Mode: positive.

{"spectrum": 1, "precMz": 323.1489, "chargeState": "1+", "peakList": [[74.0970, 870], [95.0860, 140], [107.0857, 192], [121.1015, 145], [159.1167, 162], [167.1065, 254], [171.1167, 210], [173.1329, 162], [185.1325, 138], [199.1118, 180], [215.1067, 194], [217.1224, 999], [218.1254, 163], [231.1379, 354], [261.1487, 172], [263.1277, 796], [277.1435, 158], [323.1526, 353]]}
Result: Ion C17H23O6+, likely [M+H]+ of C17H22O6; structure open. Retention 4.2 min.
Assigned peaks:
323.1526 C17H23O6+ (precursor)
277.1435 C16H21O4+ (loss of CH2O2)
263.1277 C15H19O4+ (loss of C2H4O2)
261.1487 C16H21O3+ (loss of CH2O3)
231.1379 C15H19O2+ (loss of C2H4O4)
217.1224 C14H17O2+ (loss of C3H6O4)
215.1067 C14H15O2+ (loss of C3H8O4)
199.1118 C14H15O+ (loss of C3H8O5)
185.1325 C14H17+ (loss of C3H6O6)
171.1167 C13H15+ (loss of C4H8O6)
167.1065 C10H15O2+ (loss of C7H8O4)
107.0857 C8H11+
95.0860 C7H11+

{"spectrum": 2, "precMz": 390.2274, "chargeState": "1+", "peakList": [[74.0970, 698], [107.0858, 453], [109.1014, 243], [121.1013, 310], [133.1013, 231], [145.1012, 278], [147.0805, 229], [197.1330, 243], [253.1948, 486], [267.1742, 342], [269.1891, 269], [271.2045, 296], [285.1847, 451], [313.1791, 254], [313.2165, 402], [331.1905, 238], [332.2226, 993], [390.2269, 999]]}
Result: Tentative composition C22H32NO5+. Retention 4.2 min.
Assigned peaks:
390.2269 C22H32NO5+ (precursor)
332.2226 C20H30NO3+ (loss of C2H2O2)
331.1905 C20H27O4+ (loss of C2H5NO)
313.2165 C21H29O2+ (loss of CH3NO3)
285.1847 C19H25O2+ (loss of C3H7NO3)
267.1742 C19H23O+ (loss of C3H9NO4)
253.1948 C19H25+ (loss of C3H7NO5)
197.1330 C15H17+ (loss of C7H15NO5)
147.0805 C10H11O+
109.1014 C8H13+
107.0858 C8H11+
74.0970 C4H12N+

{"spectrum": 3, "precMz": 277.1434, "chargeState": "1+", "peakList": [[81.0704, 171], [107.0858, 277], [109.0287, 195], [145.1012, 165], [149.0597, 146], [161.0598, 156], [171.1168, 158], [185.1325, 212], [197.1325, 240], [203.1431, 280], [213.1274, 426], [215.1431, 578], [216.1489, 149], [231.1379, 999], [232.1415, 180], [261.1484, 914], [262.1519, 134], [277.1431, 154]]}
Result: The ion is C16H21O4+. Retention 4.2 min.
Assigned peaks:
277.1431 C16H21O4+ (precursor)
231.1379 C15H19O2+ (loss of CH2O2)
215.1431 C15H19O+ (loss of CH2O3)
213.1274 C15H17O+ (loss of CH2O2 + H2O)
203.1431 C14H19O+ (loss of C2H2O3)
197.1325 C15H17+ (loss of CH4O4)
185.1325 C14H17+ (loss of C2H4O4)
171.1168 C13H15+ (loss of C3H6O4)
161.0598 C10H9O2+ (loss of C6H12O2)
149.0597 C9H9O2+ (loss of C7H12O2)
109.0287 C6H5O2+ (loss of C10H16O2)
107.0858 C8H11+ (loss of C8H10O4)
81.0704 C6H9+ (loss of C10H12O4)

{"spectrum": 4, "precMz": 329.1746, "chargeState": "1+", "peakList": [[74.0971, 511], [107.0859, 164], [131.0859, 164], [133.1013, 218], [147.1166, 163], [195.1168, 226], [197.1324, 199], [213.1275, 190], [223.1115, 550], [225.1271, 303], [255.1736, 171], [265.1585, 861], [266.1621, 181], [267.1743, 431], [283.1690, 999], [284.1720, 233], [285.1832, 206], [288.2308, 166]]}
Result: The ion is C20H25O4+. Retention 4.2 min.
Assigned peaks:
283.1690 C19H23O2+ (loss of CH2O2)
267.1743 C19H23O+ (loss of CH2O3)
265.1585 C19H21O+ (loss of CH2O2 + H2O)
225.1271 C16H17O+ (loss of C4H8O3)
223.1115 C16H15O+ (loss of C4H10O3)
213.1275 C15H17O+ (loss of C5H8O3)
197.1324 C15H17+ (loss of C5H8O4)
195.1168 C15H15+ (loss of C5H10O4)
107.0859 C8H11+

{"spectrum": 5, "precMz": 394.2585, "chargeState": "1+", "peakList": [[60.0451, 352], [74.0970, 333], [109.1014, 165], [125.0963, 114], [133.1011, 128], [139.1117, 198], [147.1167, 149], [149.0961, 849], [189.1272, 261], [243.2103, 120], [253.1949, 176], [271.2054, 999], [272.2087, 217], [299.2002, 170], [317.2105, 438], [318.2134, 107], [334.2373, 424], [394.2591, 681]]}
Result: The ion is C22H36NO5+. Retention 4.1 min.
Assigned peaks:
394.2591 C22H36NO5+ (precursor)
334.2373 C20H32NO3+ (loss of C2H4O2)
299.2002 C20H27O2+ (loss of C2H9NO3)
271.2054 C19H27O+ (loss of C3H9NO4)
253.1949 C19H25+ (loss of C3H11NO5)
243.2103 C18H27+ (loss of C4H9NO5)
189.1272 C13H17O+
139.1117 C9H15O+
125.0963 C8H13O+
109.1014 C8H13+
74.0970 C4H12N+
60.0451 C2H6NO+

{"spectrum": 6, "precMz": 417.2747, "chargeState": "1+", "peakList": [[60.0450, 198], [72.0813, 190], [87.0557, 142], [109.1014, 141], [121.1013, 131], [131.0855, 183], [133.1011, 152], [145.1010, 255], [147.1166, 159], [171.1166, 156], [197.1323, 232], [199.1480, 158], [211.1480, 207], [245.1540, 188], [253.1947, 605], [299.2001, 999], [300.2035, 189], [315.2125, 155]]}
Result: The ion is C24H37N2O4+. This ion alone may not settle the call. Retention 4.1 min.
Assigned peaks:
299.2001 C20H27O2+ (loss of C4H10N2O2)
253.1947 C19H25+ (loss of C5H12N2O4)
245.1540 C16H21O2+ (loss of C8H16N2O2)
211.1480 C16H19+
199.1480 C15H19+
197.1323 C15H17+
171.1166 C13H15+
109.1014 C8H13+
87.0557 C3H7N2O+
72.0813 C4H10N+
60.0450 C2H6NO+

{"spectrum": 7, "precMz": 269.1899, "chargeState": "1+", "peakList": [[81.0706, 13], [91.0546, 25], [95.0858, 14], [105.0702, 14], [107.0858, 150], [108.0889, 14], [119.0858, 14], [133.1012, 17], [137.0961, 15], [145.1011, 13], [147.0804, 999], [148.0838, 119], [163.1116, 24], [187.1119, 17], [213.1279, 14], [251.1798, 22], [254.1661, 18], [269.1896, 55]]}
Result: The ion is C19H25O+. Retention 4.3 min.
Assigned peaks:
269.1896 C19H25O+ (precursor)
147.0804 C10H11O+ (loss of C9H14)
107.0858 C8H11+ (loss of C11H14O)

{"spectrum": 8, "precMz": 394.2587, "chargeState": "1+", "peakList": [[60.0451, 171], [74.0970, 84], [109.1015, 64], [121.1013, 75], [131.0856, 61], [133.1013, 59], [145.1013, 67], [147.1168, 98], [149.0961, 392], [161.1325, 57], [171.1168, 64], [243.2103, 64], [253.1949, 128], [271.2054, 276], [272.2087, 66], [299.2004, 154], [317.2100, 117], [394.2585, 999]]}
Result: The ion is C22H36NO5+. Retention 4.2 min.
Assigned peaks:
394.2585 C22H36NO5+ (precursor)
299.2004 C20H27O2+ (loss of C2H9NO3)
271.2054 C19H27O+ (loss of C3H9NO4)
253.1949 C19H25+ (loss of C3H11NO5)
243.2103 C18H27+ (loss of C4H9NO5)
171.1168 C13H15+
161.1325 C12H17+
109.1015 C8H13+
74.0970 C4H12N+
60.0451 C2H6NO+

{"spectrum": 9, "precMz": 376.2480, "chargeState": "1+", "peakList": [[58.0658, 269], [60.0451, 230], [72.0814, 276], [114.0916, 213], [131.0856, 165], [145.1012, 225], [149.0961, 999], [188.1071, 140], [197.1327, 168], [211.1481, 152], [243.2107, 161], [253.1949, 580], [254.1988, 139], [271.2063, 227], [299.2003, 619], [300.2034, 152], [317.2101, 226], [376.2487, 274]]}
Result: Ion C22H34NO4+, likely [M+H]+ of C22H33NO4; structure open. Retention 4.1 min.
Assigned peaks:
376.2487 C22H34NO4+ (precursor)
299.2003 C20H27O2+ (loss of C2H7NO2)
271.2063 C19H27O+ (loss of C3H7NO3)
253.1949 C19H25+ (loss of C3H9NO4)
243.2107 C18H27+ (loss of C4H7NO4)
211.1481 C16H19+ (loss of C6H15NO4)
197.1327 C15H17+ (loss of C7H17NO4)
188.1071 C12H14NO+ (loss of C10H20O3)
114.0916 C6H12NO+
72.0814 C4H10N+
60.0451 C2H6NO+
58.0658 C3H8N+

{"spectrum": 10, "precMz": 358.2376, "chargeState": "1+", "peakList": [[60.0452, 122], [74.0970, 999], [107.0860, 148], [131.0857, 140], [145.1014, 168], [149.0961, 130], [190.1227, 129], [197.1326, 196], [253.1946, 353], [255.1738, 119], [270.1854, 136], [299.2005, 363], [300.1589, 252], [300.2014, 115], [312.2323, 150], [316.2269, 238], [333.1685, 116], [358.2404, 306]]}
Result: The ion is C22H32NO3+. Retention 4.2 min.
Assigned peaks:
358.2404 C22H32NO3+ (precursor)
316.2269 C20H30NO2+ (loss of C2H2O)
312.2323 C21H30NO+ (loss of CH2O2)
299.2005 C20H27O2+ (loss of C2H5NO)
270.1854 C18H24NO+ (loss of C4H8O2)
255.1738 C18H23O+ (loss of C4H9NO2)
253.1946 C19H25+ (loss of C3H7NO3)
197.1326 C15H17+ (loss of C7H15NO3)
190.1227 C12H16NO+ (loss of C10H16O2)
107.0860 C8H11+
74.0970 C4H12N+
60.0452 C2H6NO+

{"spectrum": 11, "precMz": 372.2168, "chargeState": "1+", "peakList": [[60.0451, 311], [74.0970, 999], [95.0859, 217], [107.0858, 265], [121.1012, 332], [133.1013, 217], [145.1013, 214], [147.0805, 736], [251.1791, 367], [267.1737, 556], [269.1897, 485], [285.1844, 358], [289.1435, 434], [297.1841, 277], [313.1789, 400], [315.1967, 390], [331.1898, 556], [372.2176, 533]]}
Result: The ion is C22H30NO4+. This ion alone may not settle the call. Retention 4.2 min.
Assigned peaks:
372.2176 C22H30NO4+ (precursor)
315.1967 C20H27O3+ (loss of C2H3NO)
289.1435 C17H21O4+ (loss of C5H9N)
285.1844 C19H25O2+ (loss of C3H5NO2)
269.1897 C19H25O+ (loss of C3H5NO3)
251.1791 C19H23+ (loss of C3H7NO4)
147.0805 C10H11O+
107.0858 C8H11+
95.0859 C7H11+
74.0970 C4H12N+
60.0451 C2H6NO+

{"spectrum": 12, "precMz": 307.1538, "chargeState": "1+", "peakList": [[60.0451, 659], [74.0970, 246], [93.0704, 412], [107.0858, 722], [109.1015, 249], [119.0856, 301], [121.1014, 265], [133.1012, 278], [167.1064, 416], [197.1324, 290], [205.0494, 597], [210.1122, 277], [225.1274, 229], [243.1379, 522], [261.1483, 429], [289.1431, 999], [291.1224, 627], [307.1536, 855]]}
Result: Ion C17H23O5+, likely [M+H]+ of C17H22O5; structure open. Retention 4.1 min.
Assigned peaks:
307.1536 C17H23O5+ (precursor)
291.1224 C16H19O5+ (loss of CH4)
289.1431 C17H21O4+ (loss of H2O)
261.1483 C16H21O3+ (loss of CH2O2)
243.1379 C16H19O2+ (loss of CH2O2 + H2O)
225.1274 C16H17O+ (loss of CH6O4)
205.0494 C11H9O4+ (loss of C6H14O)
197.1324 C15H17+ (loss of C2H6O5)
167.1064 C10H15O2+ (loss of C7H8O3)
119.0856 C9H11+ (loss of C8H12O5)
109.1015 C8H13+ (loss of C9H10O5)
107.0858 C8H11+
93.0704 C7H9+
Chance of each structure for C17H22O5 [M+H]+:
49% Tenulin, CC1CC2OC(=O)C3(C)C2C(OC3(C)O)C2(C)C(=O)C=CC12
7% CC1CCC23C4C(=O)OC2(C1)OC1OC(=O)C4C1(C)C3(C)C
44% other

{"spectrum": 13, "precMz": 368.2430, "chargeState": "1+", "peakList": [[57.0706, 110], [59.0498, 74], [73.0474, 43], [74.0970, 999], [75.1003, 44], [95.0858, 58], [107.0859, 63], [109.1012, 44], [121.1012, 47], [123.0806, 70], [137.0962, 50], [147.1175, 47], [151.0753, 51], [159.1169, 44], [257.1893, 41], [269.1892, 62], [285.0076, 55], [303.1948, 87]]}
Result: The ion is C20H34NO5+. Retention 4.1 min.
Assigned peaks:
151.0753 C9H11O2+
137.0962 C9H13O+
123.0806 C8H11O+
109.1012 C8H13+
107.0859 C8H11+
95.0858 C7H11+
59.0498 C3H7O+
57.0706 C4H9+

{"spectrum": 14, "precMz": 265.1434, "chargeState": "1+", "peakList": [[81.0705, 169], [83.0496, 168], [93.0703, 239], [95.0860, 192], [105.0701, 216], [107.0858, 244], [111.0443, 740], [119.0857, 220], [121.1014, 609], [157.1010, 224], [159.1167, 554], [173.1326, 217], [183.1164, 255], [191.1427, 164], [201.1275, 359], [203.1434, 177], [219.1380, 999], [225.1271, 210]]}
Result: The ion is C15H21O4+. Retention 4.2 min.
Assigned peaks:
219.1380 C14H19O2+ (loss of CH2O2)
203.1434 C14H19O+ (loss of CH2O3)
201.1275 C14H17O+ (loss of CH2O2 + H2O)
191.1427 C13H19O+ (loss of C2H2O3)
183.1164 C14H15+ (loss of CH6O4)
157.1010 C12H13+ (loss of C3H8O4)
119.0857 C9H11+ (loss of C6H10O4)
111.0443 C6H7O2+ (loss of C9H14O2)
107.0858 C8H11+ (loss of C7H10O4)
105.0701 C8H9+ (loss of C7H12O4)
95.0860 C7H11+ (loss of C8H10O4)
93.0703 C7H9+ (loss of C8H12O4)
83.0496 C5H7O+ (loss of C10H14O3)
81.0705 C6H9+ (loss of C9H12O4)

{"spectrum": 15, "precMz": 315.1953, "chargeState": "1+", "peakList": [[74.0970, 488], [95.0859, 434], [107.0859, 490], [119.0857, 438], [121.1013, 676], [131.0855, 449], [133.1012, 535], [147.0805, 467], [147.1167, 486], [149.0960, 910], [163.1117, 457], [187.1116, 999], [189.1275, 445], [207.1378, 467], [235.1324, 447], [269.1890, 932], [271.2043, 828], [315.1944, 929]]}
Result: The ion is C20H27O3+. Retention 4.1 min.
Assigned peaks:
315.1944 C20H27O3+ (precursor)
235.1324 C14H19O3+ (loss of C6H8)
207.1378 C13H19O2+ (loss of C7H8O)
189.1275 C13H17O+ (loss of C7H10O2)
187.1116 C13H15O+ (loss of C7H12O2)
163.1117 C11H15O+ (loss of C9H12O2)
147.0805 C10H11O+ (loss of C10H16O2)
119.0857 C9H11+ (loss of C11H16O3)
107.0859 C8H11+
95.0859 C7H11+

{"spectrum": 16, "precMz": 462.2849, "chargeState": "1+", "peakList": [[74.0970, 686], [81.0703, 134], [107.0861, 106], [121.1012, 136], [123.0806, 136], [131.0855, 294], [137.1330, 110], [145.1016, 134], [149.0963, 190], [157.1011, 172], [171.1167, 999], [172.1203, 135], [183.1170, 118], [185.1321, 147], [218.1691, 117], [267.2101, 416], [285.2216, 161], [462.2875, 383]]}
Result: The ion is C26H40NO6+. Retention 4.2 min.
Assigned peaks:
462.2875 C26H40NO6+ (precursor)
285.2216 C20H29O+ (loss of C6H11NO5)
185.1321 C14H17+
183.1170 C14H15+
171.1167 C13H15+
157.1011 C12H13+
137.1330 C10H17+
123.0806 C8H11O+
107.0861 C8H11+
81.0703 C6H9+

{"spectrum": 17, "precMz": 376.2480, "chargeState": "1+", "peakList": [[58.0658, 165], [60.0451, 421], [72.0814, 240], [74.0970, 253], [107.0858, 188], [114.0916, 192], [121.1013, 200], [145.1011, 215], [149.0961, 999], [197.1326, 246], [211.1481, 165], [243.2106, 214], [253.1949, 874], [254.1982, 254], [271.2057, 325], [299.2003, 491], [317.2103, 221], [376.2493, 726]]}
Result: The ion is C22H34NO4+. Retention 4.2 min.
Assigned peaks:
376.2493 C22H34NO4+ (precursor)
299.2003 C20H27O2+ (loss of C2H7NO2)
271.2057 C19H27O+ (loss of C3H7NO3)
253.1949 C19H25+ (loss of C3H9NO4)
243.2106 C18H27+ (loss of C4H7NO4)
211.1481 C16H19+ (loss of C6H15NO4)
197.1326 C15H17+ (loss of C7H17NO4)
114.0916 C6H12NO+
107.0858 C8H11+
74.0970 C4H12N+
72.0814 C4H10N+
60.0451 C2H6NO+
58.0658 C3H8N+

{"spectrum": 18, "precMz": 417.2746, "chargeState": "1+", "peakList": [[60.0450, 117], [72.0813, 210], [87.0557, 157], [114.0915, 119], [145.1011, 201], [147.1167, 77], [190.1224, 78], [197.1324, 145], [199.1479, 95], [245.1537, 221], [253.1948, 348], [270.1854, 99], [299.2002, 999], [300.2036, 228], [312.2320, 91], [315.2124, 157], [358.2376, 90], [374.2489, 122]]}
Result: The ion is C24H37N2O4+. This ion alone may not settle the call. Retention 4.2 min.
Assigned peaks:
358.2376 C22H32NO3+ (loss of C2H5NO)
312.2320 C21H30NO+ (loss of C3H7NO3)
299.2002 C20H27O2+ (loss of C4H10N2O2)
270.1854 C18H24NO+ (loss of C6H13NO3)
253.1948 C19H25+ (loss of C5H12N2O4)
245.1537 C16H21O2+ (loss of C8H16N2O2)
199.1479 C15H19+
197.1324 C15H17+
190.1224 C12H16NO+
114.0915 C6H12NO+
87.0557 C3H7N2O+
72.0813 C4H10N+
60.0450 C2H6NO+

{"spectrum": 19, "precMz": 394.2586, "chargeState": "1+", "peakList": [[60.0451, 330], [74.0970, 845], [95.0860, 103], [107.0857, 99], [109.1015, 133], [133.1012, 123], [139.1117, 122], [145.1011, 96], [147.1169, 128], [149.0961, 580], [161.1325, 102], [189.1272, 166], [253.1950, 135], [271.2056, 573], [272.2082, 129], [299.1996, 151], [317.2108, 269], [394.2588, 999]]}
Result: The ion is C22H36NO5+. Retention 4.2 min.
Assigned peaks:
394.2588 C22H36NO5+ (precursor)
317.2108 C20H29O3+ (loss of C2H7NO2)
271.2056 C19H27O+ (loss of C3H9NO4)
253.1950 C19H25+ (loss of C3H11NO5)
189.1272 C13H17O+
161.1325 C12H17+
139.1117 C9H15O+
109.1015 C8H13+
107.0857 C8H11+
95.0860 C7H11+
74.0970 C4H12N+
60.0451 C2H6NO+

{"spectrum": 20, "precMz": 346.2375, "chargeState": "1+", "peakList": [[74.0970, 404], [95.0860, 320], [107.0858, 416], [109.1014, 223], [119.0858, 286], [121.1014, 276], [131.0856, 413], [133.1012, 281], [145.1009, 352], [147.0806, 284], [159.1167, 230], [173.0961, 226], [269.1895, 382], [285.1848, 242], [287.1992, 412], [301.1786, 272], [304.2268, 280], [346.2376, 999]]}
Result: The ion is C21H32NO3+. Retention 4.2 min.
Assigned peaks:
346.2376 C21H32NO3+ (precursor)
304.2268 C19H30NO2+ (loss of C2H2O)
285.1848 C19H25O2+ (loss of C2H7NO)
269.1895 C19H25O+ (loss of C2H7NO2)
173.0961 C12H13O+ (loss of C9H19NO2)
147.0806 C10H11O+ (loss of C11H21NO2)
119.0858 C9H11+
109.1014 C8H13+
107.0858 C8H11+
95.0860 C7H11+

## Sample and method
Source given for the study: environmental samples
Acquired on: Q Exactive HF
Study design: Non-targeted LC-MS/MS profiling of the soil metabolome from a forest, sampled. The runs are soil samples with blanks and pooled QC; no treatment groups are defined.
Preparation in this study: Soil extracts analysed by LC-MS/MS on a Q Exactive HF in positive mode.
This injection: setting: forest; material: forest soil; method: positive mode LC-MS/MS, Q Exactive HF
Study: Tuebingen Forest Soil Meta-Metabolome
Accession: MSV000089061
